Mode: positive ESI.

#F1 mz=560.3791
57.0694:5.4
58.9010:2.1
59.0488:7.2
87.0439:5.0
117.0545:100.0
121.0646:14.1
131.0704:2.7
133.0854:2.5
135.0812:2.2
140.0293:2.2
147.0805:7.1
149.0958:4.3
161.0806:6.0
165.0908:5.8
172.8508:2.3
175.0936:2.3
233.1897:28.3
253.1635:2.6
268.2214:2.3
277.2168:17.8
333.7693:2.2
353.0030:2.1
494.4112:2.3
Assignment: Ion C29H54NO9+, likely [M+NH4]+ of C29H50O9; structure open. Class: Benzene and substituted derivatives. Elutes at 1180 s.
Ranked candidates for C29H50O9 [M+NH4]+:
- COC(=O)COCCOCCOCCOCCOCCOCCOc1ccc(C(C)(C)CC(C)(C)C)cc1 (in silico), p=0.22
- CCCCCCCCc1ccc(OCCOCCOCCOCCOCCOCCOCC(=O)OC)cc1, p=0.04
- not listed, p=0.74
Peak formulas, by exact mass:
- 57.0694 C4H9+
- 59.0488 C3H7O+
- 87.0439 C4H7O2+
- 117.0545 C5H9O3+
- 121.0646 C8H9O+
- 147.0805 C10H11O+
- 149.0958 C10H13O+
- 161.0806 C7H13O4+
- 165.0908 C10H13O2+
- 233.1897 C16H25O+
- 277.2168 C18H29O2+

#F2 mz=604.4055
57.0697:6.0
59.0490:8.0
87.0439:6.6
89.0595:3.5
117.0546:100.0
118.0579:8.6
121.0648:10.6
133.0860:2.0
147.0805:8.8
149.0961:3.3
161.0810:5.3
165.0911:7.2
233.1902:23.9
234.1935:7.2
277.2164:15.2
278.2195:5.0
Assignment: Ion C31H58NO10+, likely [M+NH4]+ of C31H54O10; structure open. Class: Benzene and substituted derivatives. Elutes at 1176 s.
Ranked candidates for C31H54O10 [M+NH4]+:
- COC(=O)COCCOCCOCCOCCOCCOCCOCCOc1ccc(C(C)(C)CC(C)(C)C)cc1 (in silico), p=0.17
- CCCCCCCCc1ccc(OCCOCCOCCOCCOCCOCCOCCOCC(=O)OC)cc1, p=0.10
- not listed, p=0.73
Peak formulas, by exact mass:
- 57.0697 C4H9+
- 59.0490 C3H7O+
- 87.0439 C4H7O2+
- 117.0546 C5H9O3+
- 121.0648 C8H9O+
- 147.0805 C10H11O+
- 161.0810 C7H13O4+
- 165.0911 C10H13O2+
- 233.1902 C16H25O+
- 277.2164 C18H29O2+

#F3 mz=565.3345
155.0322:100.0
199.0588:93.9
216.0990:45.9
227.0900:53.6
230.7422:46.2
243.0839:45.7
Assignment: Ion C29H50NaO9+, likely [M+Na]+ of C29H50O9; structure open. Class: Benzene and substituted derivatives. Another ion of the same compound would help confirm this. Elutes at 1181 s.
Peak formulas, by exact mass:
- 155.0322 C5H8NaO4+
- 227.0900 C9H16NaO5+
- 243.0839 C9H16NaO6+

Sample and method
Source given for the study: environmental samples
Acquired on: Q Exactive
Preparation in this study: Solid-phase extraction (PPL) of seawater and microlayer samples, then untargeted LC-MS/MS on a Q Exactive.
Material: total organic matter
Setting: seaspray mesocosm
Extract: solid-phase extraction (PPL)
Data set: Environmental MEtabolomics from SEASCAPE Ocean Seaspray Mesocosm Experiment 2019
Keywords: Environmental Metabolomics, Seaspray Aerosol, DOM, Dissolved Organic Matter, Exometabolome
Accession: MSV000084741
